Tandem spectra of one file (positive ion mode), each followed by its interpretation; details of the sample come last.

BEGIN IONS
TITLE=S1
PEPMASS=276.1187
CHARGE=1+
84.0449 417 C4H6NO+
101.0713 97 C4H9N2O+
102.0553 50 C4H8NO2+
130.0499 999 C5H8NO3+
131.0534 64
147.0763 530 C5H11N2O3+
148.0604 49 C5H10NO4+
162.0500 56
259.0925 52 C10H15N2O6+ (NH3 lost)
276.1191 57 C10H18N3O6+ precursor
END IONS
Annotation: Ion formula C10H18N3O6+; adduct and structure open. Likely class: Carboxylic acids and derivatives. tR 18 s.

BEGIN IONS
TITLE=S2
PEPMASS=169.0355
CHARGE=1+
70.0406 14
98.0352 23 C3H4N3O+ (C2HNO2 lost)
99.0192 10 C3H3N2O2+ (C2H2N2O lost)
123.0553 9
126.0298 109 C4H4N3O2+ (HNCO lost)
141.0405 225 C4H5N4O2+ (CO lost)
142.0439 12
144.0403 9
152.0089 73
169.0354 999 C5H5N4O3+ precursor
END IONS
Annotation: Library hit: Uric acid; C5H4N4O3; [M+H]+; O=c1[nH]c(=O)c2[nH]c(=O)[nH]c2[nH]1. Compound class: Organoheterocyclic compounds > Imidazopyrimidines. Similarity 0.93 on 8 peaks. tR 19 s.

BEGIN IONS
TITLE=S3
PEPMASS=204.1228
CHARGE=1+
60.0815 167 C3H10N+ protonated trimethylamine
85.0289 999 C4H5O2+ acylcarnitine marker
86.0322 45
144.1018 32 C7H14NO2+ (C2H4O2 lost)
145.0494 153 C6H9O4+ (*CC(CC(=O)O)OC(C)=O)
204.1228 448 C9H18NO4+ precursor
END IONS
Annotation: [M]+ of Acetylcarnitine (C9H18NO4); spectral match. CC(=O)OC(CC(=O)O)C[N+](C)(C)C In shorthand, CAR 2:0. Class: Fatty Acyls. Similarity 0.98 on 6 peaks. tR 20 s.

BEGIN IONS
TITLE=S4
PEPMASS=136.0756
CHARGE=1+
55.9351 26
87.1003 42
91.0546 999 C7H7+ (CH3NO lost)
92.0580 87
109.0649 32
118.0652 46 C8H8N+ (H2O lost)
119.0492 696 C8H7O+ (NH3 lost)
120.0526 70
128.9508 43
136.0756 945 C8H10NO+ precursor
END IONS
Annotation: Ion formula C8H10NO+; adduct and structure open. May be an in-source fragment. tR 21 s.

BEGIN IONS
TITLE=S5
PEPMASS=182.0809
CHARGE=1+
91.0546 57 C7H7+ (C2H5NO3 lost)
113.9638 149
119.0492 207 C8H7O+ (CH5NO2 lost)
123.0441 343 C7H7O2+ (C2H5NO lost)
136.0756 999 C8H10NO+ (CH2O2 lost)
137.0788 96
147.0439 192 C9H7O2+ (H2O + NH3 lost)
165.0544 436 C9H9O3+ (NH3 lost)
166.0576 47
182.0809 41 C9H12NO3+ precursor
END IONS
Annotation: Neutral formula C9H11NO3 ([M+H]+); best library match Tyrosine, SMILES NC(Cc1ccc(O)cc1)C(=O)O. (Carboxylic acids and derivatives). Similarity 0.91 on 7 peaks. tR 21 s.

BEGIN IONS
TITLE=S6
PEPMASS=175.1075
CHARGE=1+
60.0564 72
70.0658 108 C4H8N+
72.0814 999 C4H10N+ valine immonium
73.0847 50
116.0707 76 C5H10NO2+ (*NC(C(=O)O)C(C)C)
118.0864 683 C5H12NO2+ (*NC(C(=O)O)C(C)C)
119.0897 50
129.1022 863 C6H13N2O+ (CH2O2 lost)
130.1055 64
151.9368 51
END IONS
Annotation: Level 2: Gly-Val | C7H14N2O3 | [M+H]+ | CC(C)C(NC(=O)CN)C(=O)O. Class: Carboxylic acids and derivatives. tR 22 s.

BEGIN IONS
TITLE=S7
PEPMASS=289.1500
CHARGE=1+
72.0814 792 C4H10N+
87.0558 282 C3H7N2O+
115.0504 450 C4H7N2O2+
118.0864 640 C5H12NO2+
127.0502 202 C5H7N2O2+
129.1022 839 C6H13N2O+
157.0973 121 C7H13N2O2+
172.0714 296 C6H10N3O3+
175.1076 999 C7H15N2O3+
271.1397 169 C11H19N4O4+ (H2O lost)
END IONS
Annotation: Ion C11H21N4O5+, likely [M+H]+ of C11H20N4O5; structure open. Likely class: Polypeptides. tR 23 s.
Chance of each structure for C11H20N4O5 [M+H]+: 22% CC(C)C(NC(=O)CNC(=O)CNC(=O)CN)C(=O)O (in silico); 78% not listed

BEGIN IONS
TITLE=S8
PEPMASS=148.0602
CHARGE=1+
84.0449 999 C4H6NO+ (CH2O2 + H2O lost)
84.0813 80
85.0482 65
97.0080 37
102.0553 265 C4H8NO2+ (CH2O2 lost)
130.0498 426 C5H8NO3+ (H2O lost)
130.0861 56
131.0532 55
131.9297 36
148.0603 56 C5H10NO4+ precursor
END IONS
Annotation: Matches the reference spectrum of glutamic acid. Formula C5H9NO4, ion [M+H]+, structure NC(CCC(=O)O)C(=O)O. Class: Organic acids and derivatives > Carboxylic acids and derivatives. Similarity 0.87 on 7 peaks. tR 24 s.

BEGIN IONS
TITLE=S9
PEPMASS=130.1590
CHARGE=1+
72.9377 13
84.0449 51
84.0813 23
86.0969 269 C5H12N+ (C3H8 lost)
88.1125 497 C5H14N+ (C3H6 lost)
89.1159 30
97.0079 18
112.0759 20
113.9638 12
130.1590 999 C8H20N+ precursor
END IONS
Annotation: Ion formula C8H20N+; adduct and structure open. Likely class: Organonitrogen compounds. tR 25 s.

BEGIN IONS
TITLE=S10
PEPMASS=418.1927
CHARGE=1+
72.0814 999 C4H10N+
118.0864 713 C5H12NO2+
129.1022 360 C6H13N2O+
169.0606 579 C7H9N2O3+
175.1075 518 C7H15N2O3+
198.0871 377 C8H12N3O3+
238.0819 280 C10H12N3O4+
255.1083 223
283.1032 291 C11H15N4O5+
354.1764 207 C15H24N5O5+ (CH2O2 + H2O lost)
END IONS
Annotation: Ion C16H28N5O8+, likely [M+H]+ of C16H27N5O8; structure open. Likely class: Polypeptides. tR 25 s.
Chance of each structure for C16H27N5O8 [M+H]+: 21% CC(C)C(NC(=O)CNC(=O)CNC(=O)CNC(=O)C(N)CCC(=O)O)C(=O)O (in silico); 79% not listed

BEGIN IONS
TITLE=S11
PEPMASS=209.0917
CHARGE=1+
74.0243 187 C2H4NO2+
94.0655 999 C6H8N+ (*c1ccccc1N)
99.0080 160 C4H3O3+
118.0653 127 C8H8N+ (C2H5NO3 lost)
120.0445 224 C7H6NO+ (*C(=O)c1ccccc1N)
136.0756 470 C8H10NO+ (*CC(=O)c1ccccc1N)
146.0599 639 C9H8NO+ (CH5NO2 lost)
150.0548 340 C8H8NO2+ (C2H5NO lost)
174.0549 362 C10H8NO2+ (H2O + NH3 lost)
192.0653 592 C10H10NO3+ (NH3 lost)
END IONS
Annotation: Kynurenine, C10H12N2O3, [M+H]+, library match (level 2). SMILES Nc1ccccc1C(=O)CC(N)C(=O)O. Class: Organic oxygen compounds > Organooxygen compounds. tR 30 s.

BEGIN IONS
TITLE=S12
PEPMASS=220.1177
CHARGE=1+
72.0450 98 C3H6NO+
85.0654 86 C5H9O+
90.0554 999 C3H8NO2+
90.9770 140
116.0342 136 C4H6NO3+ (*C(=O)NCCC(=O)O)
124.0757 148 C7H10NO+ (C2H8O4 lost)
175.0867 80
184.0966 233 C9H14NO3+ (2 H2O lost)
202.1070 340 C9H16NO4+ (H2O lost)
220.1176 390 C9H18NO5+ precursor
END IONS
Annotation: [M+H]+ of pantothenic acid (C9H17NO5); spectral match. OCC(C)(C)C(O)C(=O)NCCC(=O)O. Belongs to Organic oxygen compounds / Organooxygen compounds. tR 34 s.

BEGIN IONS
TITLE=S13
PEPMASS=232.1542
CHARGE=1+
60.0815 115 C3H10N+
71.8806 37
80.9481 37
85.0289 999 C4H5O2+
86.0604 37
164.9203 48
166.0064 38
173.0808 164 C8H13O4+ (C3H9N lost)
198.0760 119
232.1541 470 C11H22NO4+ precursor
END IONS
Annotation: acylcarnitine; CAR 4:0; C11H21NO4; [M+H]+. Branching and the place of the chain on the backbone are not determined. tR 35 s.

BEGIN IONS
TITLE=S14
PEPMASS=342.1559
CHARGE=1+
80.9484 149
105.0339 86
110.0715 999 C5H8N3+
111.0750 54
138.0661 62 C6H8N3O+
156.0766 69 C6H10N3O2+
163.0753 170
296.1506 71 C16H18N5O+ (CH2O2 lost)
324.1456 114 C17H18N5O2+ (H2O lost)
342.1550 161 C17H20N5O3+ precursor
END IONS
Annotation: Level 3: C17H19N5O3 | [M+H]+ | His Trp from METLIN or isomer | NC(Cc1c[nH]cn1)C(=O)NC(Cc1c[nH]c2ccccc12)C(=O)O. (Organic acids and derivatives > Carboxylic acids and derivatives). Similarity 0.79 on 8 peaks. tR 35 s.

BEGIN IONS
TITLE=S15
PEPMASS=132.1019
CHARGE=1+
70.0658 61 C4H8N+ (C2H6O2 lost)
72.0814 128 C4H10N+ (C2H4O2 lost)
72.9377 255
74.0242 70 C2H4NO2+ (C4H10 lost)
86.0969 999 C5H12N+ (CH2O2 lost)
90.9036 141
90.9481 132
106.9922 69
113.9638 182
125.0024 87
END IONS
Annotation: Ion C6H14NO2+, likely [M+H]+ of C6H13NO2; structure open. Likely class: Carboxylic acids and derivatives. tR 37 s.
Chance of each structure for C6H13NO2 [M+H]+: 28% Leucine, CC(C)CC(N)C(=O)O; 12% Isoleucine, CCC(C)C(N)C(=O)O; 5% Norleucine, CCCCC(N)C(=O)O; 55% not listed

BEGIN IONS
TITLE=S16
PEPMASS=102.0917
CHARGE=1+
56.9655 245
57.0706 472 C4H9+ (CH3NO lost)
58.0658 79 C3H8N+ (C2H4O lost)
60.0451 138 C2H6NO+ (C3H6 lost)
61.0403 78
74.0970 92 C4H12N+ (CO lost)
79.0184 89
84.0812 186 C5H10N+ (H2O lost)
84.9602 227
102.0916 999 C5H12NO+ precursor
END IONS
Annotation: Ion formula C5H12NO+; adduct and structure open. tR 44 s.

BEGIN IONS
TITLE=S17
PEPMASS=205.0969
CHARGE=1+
118.0653 70 C8H8N+ (C3H5NO2 lost)
132.0807 45 C9H10N+ (C2H3NO2 lost)
144.0807 125 C10H10N+ (CH3NO2 lost)
146.0599 790 C9H8NO+ (C2H5NO lost)
147.0632 89
159.0915 79 C10H11N2+ (CH2O2 lost)
170.0598 37 C11H8NO+ (H2O + NH3 lost)
188.0704 999 C11H10NO2+ (NH3 lost)
189.0737 138
END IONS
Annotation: [M+H]+ of Tryptophan (C11H12N2O2); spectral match. NC(Cc1c[nH]c2ccccc12)C(=O)O The spectrum does not separate it from O=C(O)CNCc1c[nH]c2ccccc12. Belongs to Organoheterocyclic compounds / Indoles and derivatives. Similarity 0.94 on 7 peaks. tR 58 s.

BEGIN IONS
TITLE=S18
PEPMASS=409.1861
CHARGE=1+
109.9917 30
118.0651 37
144.0806 31
146.0597 153 C9H8NO+
188.0704 999 C11H10NO2+
189.0739 102
205.0970 303 C11H13N2O2+
206.1006 40
318.9381 32
337.2764 32
END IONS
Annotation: Ion formula C22H25N4O4+; adduct and structure open. Likely class: Indoles and derivatives. tR 61 s.
Chance of each structure for C11H12N2O2 [2M+H]+: 30% Tryptophan, NC(Cc1c[nH]c2ccccc12)C(=O)O; 70% not listed

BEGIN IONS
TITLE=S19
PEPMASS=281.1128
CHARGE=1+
88.0398 383 C3H6NO2+
120.0808 999 C8H10N+ phenylalanine immonium
166.0861 790 C9H12NO2+
175.0864 306 C10H11N2O+
200.0704 329 C12H10NO2+ (CH7NO3 lost)
217.0970 80 C12H13N2O2+ (CH2O2 + H2O lost)
221.0920 133 C11H13N2O3+ (*C(N)C(O)=NC(Cc1ccccc1)C(=O)O)
235.1075 266 C12H15N2O3+ (CH2O2 lost)
246.0759 169 C13H12NO4+ (H2O + NH3 lost)
281.1131 82 C13H17N2O5+ precursor
END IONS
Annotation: Asp-Phe, C13H16N2O5, [M+H]+, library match (level 2). SMILES NC(CC(=O)O)C(O)=NC(Cc1ccccc1)C(=O)O. Compound class: Organic acids and derivatives / Carboxylic acids and derivatives. tR 64 s.

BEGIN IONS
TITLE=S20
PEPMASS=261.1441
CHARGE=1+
80.9483 101
84.0448 328 C4H6NO+
86.0969 999 C5H12N+
87.1001 97
130.0498 155 C5H8NO3+
132.1018 670 C6H14NO2+
193.8594 64
198.1120 97 C10H16NO3+ (CH5NO2 lost)
244.1169 211
261.1443 189 C11H21N2O5+ precursor
END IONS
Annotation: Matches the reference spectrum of gamma-Glutamylleucine. Formula C11H20N2O5, ion [M+H]+, structure CC(C)CC(N=C(O)CCC(N)C(=O)O)C(=O)O. Regioisomers cannot be ruled out by MS2. Belongs to Organic acids and derivatives / Carboxylic acids and derivatives. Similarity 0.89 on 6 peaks. tR 67 s.

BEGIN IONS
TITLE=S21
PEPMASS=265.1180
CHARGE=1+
83.0609 42 C4H7N2+
84.0449 181 C4H6NO+
91.0547 141 C7H7+ benzyl/tropylium
101.0713 37 C4H9N2O+
129.0659 125 C5H9N2O2+
130.0499 999 C5H8NO3+ (*C(CCC(N)=O)C(=O)O)
131.0532 72
136.0756 150 C8H10NO+ (*NC(=O)Cc1ccccc1)
147.0763 121 C5H11N2O3+ (*NC(CCC(N)=O)C(=O)O)
265.1185 20 C13H17N2O4+ precursor
END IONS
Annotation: [M+H]+, C13H16N2O4, NC(=O)CCC(NC(=O)Cc1ccccc1)C(=O)O, Phenylacetylglutamine [level 2]. Compound class: Organic acids and derivatives > Carboxylic acids and derivatives. tR 114 s.

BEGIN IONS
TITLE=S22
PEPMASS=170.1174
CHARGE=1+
58.0659 144 C3H8N+
72.0450 639 C3H6NO+ (C6H10O lost)
88.9531 130
89.0714 251
99.0808 999 C6H11O+ (C3H5NO lost)
100.1124 631 C6H14N+ (C3H2O2 lost)
107.9506 121
130.9664 487
142.1464 420
148.9769 636
END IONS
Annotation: Ion C9H16NO2+, likely [M+H]+ of C9H15NO2; structure open. tR 121 s.
Chance of each structure for C9H15NO2 [M+H]+: 24% Diacetone acrylamide, C=CC(=O)NC(C)(C)CC(C)=O; 5% N-prop-2-enoylhexanamide, C=CC(=O)NC(=O)CCCCC; 71% not listed

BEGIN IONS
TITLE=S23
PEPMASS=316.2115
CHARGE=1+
62.0607 53 C2H8NO+
81.0704 62 C6H9+
84.0813 26
102.0916 999 C5H12NO+
103.0950 72
115.0391 35
123.1169 246 C9H15+
124.1202 21
128.1068 38
316.2113 418 C16H30NO5+ precursor
END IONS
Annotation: Ion C16H30NO5+, likely [M+H]+ of C16H29NO5; structure open. Likely class: Fatty Acyls. tR 124 s.
Chance of each structure for C16H29NO5 [M+H]+: 11% COC(=O)CCC(=O)OCCN1C(C)(C)CC(O)CC1(C)C; 3% CC1(C)CC(OC(=O)CCCC(=O)O)CC(C)(C)N1CCO (in silico); 3% COC(=O)CCC(=O)OC1CC(C)(C)N(CCO)C(C)(C)C1 (in silico); 83% not listed

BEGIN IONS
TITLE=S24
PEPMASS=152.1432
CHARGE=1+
130.0168 22
135.1167 999 C10H15+ (NH3 lost)
136.1200 116
152.1432 753 C10H18N+ precursor
END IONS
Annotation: Ion formula C10H18N+; adduct and structure open. tR 127 s.

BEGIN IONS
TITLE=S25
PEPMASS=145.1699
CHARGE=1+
62.9298 42
72.0814 61 C4H10N+ (C4H11N lost)
84.9602 85
100.0760 65
100.1124 999 C6H14N+ (C2H7N lost)
101.1158 73
103.9559 71
118.0352 39
121.9663 290
123.9644 145
END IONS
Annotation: Ion C8H21N2+, likely [M+H]+ of C8H20N2; structure open. Likely class: Organonitrogen compounds. tR 150 s.
Chance of each structure for C8H20N2 [M+H]+: 28% N,N'-diethylbutane-1,4-diamine, CCNCCCCNCC; 72% not listed

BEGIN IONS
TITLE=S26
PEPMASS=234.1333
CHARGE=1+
80.9484 63
83.0496 84 C5H7O+
88.0223 93
89.0602 64 C4H9O2+
98.9193 76
111.0444 225 C6H7O2+
155.0704 278 C8H11O3+ (C2H9NO2 lost)
173.0808 415 C8H13O4+ (C2H7NO lost)
217.1067 999 C10H17O5+ (NH3 lost)
218.1104 90
END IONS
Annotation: Ion formula C10H20NO5+; adduct and structure open. tR 161 s.

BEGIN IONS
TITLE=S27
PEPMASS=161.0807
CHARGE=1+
57.0706 23
59.0499 157 C3H7O+
72.0814 21
84.9602 46
89.0601 23
101.0600 999 C5H9O2+ (C2H4O2 lost)
102.0634 70
129.0547 490 C6H9O3+ (CH4O lost)
130.0578 40
138.0340 47
END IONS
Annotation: Ion C7H13O4+, likely [M+H]+ of C7H12O4; structure open. tR 162 s.
Chance of each structure for C7H12O4 [M+H]+: 37% Dimethyl glutarate, COC(=O)CCCC(=O)OC; 4% Methyl hexanedioate, COC(=O)CCCCC(=O)O; 3% dimethyl 2-methylbutanedioate, COC(=O)CC(C)C(=O)OC; 56% not listed

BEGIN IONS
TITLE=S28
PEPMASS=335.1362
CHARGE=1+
55.9807 44
75.9837 50
80.9484 311
90.9772 180
188.0683 588 C9H11NNaO2+
191.0494 58
335.1363 999 C18H20N2NaO3+ precursor
END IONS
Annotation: Phe-Phe, NC(Cc1ccccc1)C(=O)NC(Cc1ccccc1)C(=O)O or a close isomer (C18H20N2O3, [M+Na]+). Likely class: Carboxylic acids and derivatives. tR 165 s.
Chance of each structure for C18H20N2O3 [M+Na]+: 95% Phe-Phe, NC(Cc1ccccc1)C(=O)NC(Cc1ccccc1)C(=O)O; 5% not listed

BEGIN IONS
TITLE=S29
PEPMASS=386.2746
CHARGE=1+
59.0499 227 C3H7O+
80.9484 154
89.0601 999 C4H9O2+
90.9771 125
103.0757 298 C5H11O2+
133.0859 432 C6H13O3+
147.1016 207 C7H15O3+
163.0390 176
195.0652 125
369.2488 111 C17H37O8+ (NH3 lost)
END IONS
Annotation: Ion C17H40NO8+, likely [M+NH4]+ of C17H36O8; structure open. Likely class: Organooxygen compounds. tR 168 s.

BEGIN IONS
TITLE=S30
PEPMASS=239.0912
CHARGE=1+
133.0648 22
147.0803 26
165.0546 49 C9H9O3+ (C3H6O2 lost)
175.0752 23
179.0701 944 C10H11O3+ (C2H4O2 lost)
180.0734 125
193.0858 999 C11H13O3+ (CH2O2 lost)
194.0892 128
221.0807 113 C12H13O4+ (H2O lost)
239.0911 313 C12H15O5+ precursor
END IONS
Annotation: Ion C12H15O5+, likely [M+H]+ of C12H14O5; structure open. tR 169 s.
Chance of each structure for C12H14O5 [M+H]+: 40% 3-carboxy-4-methyl-5-propylene-2-furanpropanoic acid, CC=Cc1oc(CCC(=O)O)c(C(=O)O)c1C; 5% 3,4-dimethyl-5-carboxyethyl-2-furanacrylic acid, Cc1c(C=CC(=O)O)oc(CCC(=O)O)c1C; 55% not listed

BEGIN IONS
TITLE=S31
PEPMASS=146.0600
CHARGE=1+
72.0814 29
91.0546 45 C7H7+ (C2HNO lost)
100.0761 30
100.1124 337
101.1157 40
105.9542 43
118.0653 999 C8H8N+ (CO lost)
119.0686 87
123.9645 149
146.0600 418 C9H8NO+ precursor
END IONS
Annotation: Ion formula C9H8NO+; adduct and structure open. Likely class: Indoles and derivatives. tR 173 s.

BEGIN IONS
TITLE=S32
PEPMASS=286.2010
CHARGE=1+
60.0815 107 C3H10N+
80.9484 44
82.9455 64
85.0289 999 C4H5O2+
86.0323 28
90.9772 31
97.1016 53 C7H13+
144.1020 26
227.1275 114 C12H19O4+ (C3H9N lost)
286.2010 472 C15H28NO4+ precursor
END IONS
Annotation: acylcarnitine; CAR 8:1; C15H27NO4; [M+H]+. tR 188 s.

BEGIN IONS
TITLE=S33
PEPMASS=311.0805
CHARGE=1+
92.0499 160 C6H6N+
108.0446 382 C6H6NO+
155.0688 59
156.0112 745 C6H6NO2S+
156.0767 836 C6H10N3O2+
157.0148 45
157.0798 64
218.0228 118 C6H8N3O4S+ (C6H7N lost)
245.1030 204 C12H13N4O2+ (H2O2S lost)
311.0804 999 C12H15N4O4S+ precursor
END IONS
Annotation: [M+H]+, C12H14N4O4S, COc1cc(NS(=O)(=O)c2ccc(N)cc2)nc(OC)n1, Sulfadimethoxine [level 2] Could also be Sulfadoxine (COc1ncnc(NS(=O)(=O)c2ccc(N)cc2)c1OC). Compound class: Benzenoids / Benzene and substituted derivatives. tR 199 s.

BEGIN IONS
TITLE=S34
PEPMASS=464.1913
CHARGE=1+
112.0761 65 C6H10NO+
137.0598 94 C8H9O2+
143.0492 32
161.0597 24
175.0755 43 C11H11O2+
203.0701 722 C12H11O3+
204.0735 97
288.1590 999 C17H22NO3+
289.1627 254
464.1911 54 C23H30NO9+ precursor
END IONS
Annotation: Ion C23H30NO9+, likely [M+H]+ of C23H29NO9; structure open. Likely class: Organooxygen compounds. tR 200 s.
Chance of each structure for C23H29NO9 [M+H]+: 21% COc1cc(C=CC=CC(=O)N2CCCCC2)ccc1OC1OC(C(=O)O)C(O)C(O)C1O (in silico); 3% COc1ccc(C=CC=CC(=O)N2CCCCC2)cc1OC1OC(C(=O)O)C(O)C(O)C1O (in silico); 76% not listed

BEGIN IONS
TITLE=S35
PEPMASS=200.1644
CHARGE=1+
67.0549 336 C5H7+
71.0497 228 C4H7O+
81.0704 999 C6H9+
85.0652 500 C5H9O+
95.0859 826 C7H11+
128.9508 248
131.9741 380
147.1166 557 C11H15+ (2 H2O + NH3 lost)
165.1272 319 C11H17O+ (H2O + NH3 lost)
183.1378 206 C11H19O2+ (NH3 lost)
END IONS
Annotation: Ion formula C11H22NO2+; adduct and structure open. tR 204 s.

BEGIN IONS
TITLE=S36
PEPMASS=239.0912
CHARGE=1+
80.9483 43
90.9771 117
165.0546 60 C9H9O3+ (C3H6O2 lost)
179.0701 929 C10H11O3+ (C2H4O2 lost)
180.0737 88
193.0858 999 C11H13O3+ (CH2O2 lost)
194.0894 154
221.0805 171 C12H13O4+ (H2O lost)
222.1462 144
239.0909 463 C12H15O5+ precursor
END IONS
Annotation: Ion C12H15O5+, likely [M+H]+ of C12H14O5; structure open. tR 206 s.
Chance of each structure for C12H14O5 [M+H]+: 19% 3-carboxy-4-methyl-5-propylene-2-furanpropanoic acid, CC=Cc1oc(CCC(=O)O)c(C(=O)O)c1C; 14% 3,4-dimethyl-5-carboxyethyl-2-furanacrylic acid, Cc1c(C=CC(=O)O)oc(CCC(=O)O)c1C; 4% CC1=CC(=O)C(CC(=O)O)(CC(=O)O)C(C)=C1; 3% CC1=CC=C(C)C(CC(=O)O)(CC(=O)O)C1=O; 60% not listed

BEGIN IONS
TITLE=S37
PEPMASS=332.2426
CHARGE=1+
80.9484 339
82.9455 151
85.0289 963 C4H5O2+
90.9770 147
103.0394 94 C4H7O3+
128.9534 532
149.0596 999 C9H9O2+
150.0633 119
299.1492 89
332.2423 386 C17H34NO5+ precursor
END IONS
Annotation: Level 3: CAR 10:0;O | C17H33NO5 | [M+H]+. tR 209 s.

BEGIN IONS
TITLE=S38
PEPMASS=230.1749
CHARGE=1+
111.0807 84 C7H11O+
149.1324 257 C11H17+ (CH7NO3 lost)
166.1586 277 C11H20N+ (CH2O2 + H2O lost)
167.1430 101 C11H19O+ (CH5NO2 lost)
177.1272 116 C12H17O+ (2 H2O + NH3 lost)
184.1695 100 C11H22NO+ (CH2O2 lost)
194.1544 78 C12H20NO+ (2 H2O lost)
195.1375 149 C12H19O2+ (H2O + NH3 lost)
212.1643 999 C12H22NO2+ (H2O lost)
213.1677 140
END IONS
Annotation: Ion C12H24NO3+, likely [M+H]+ of C12H23NO3; structure open. Likely class: Fatty Acyls. tR 212 s.
Chance of each structure for C12H23NO3 [M+H]+: 21% 12-amino-12-oxododecanoic acid, NC(=O)CCCCCCCCCCC(=O)O (in silico); 79% not listed

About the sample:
Sample origin: Homo sapiens
Mass spectrometer: Q Exactive
Material: blood plasma
Title: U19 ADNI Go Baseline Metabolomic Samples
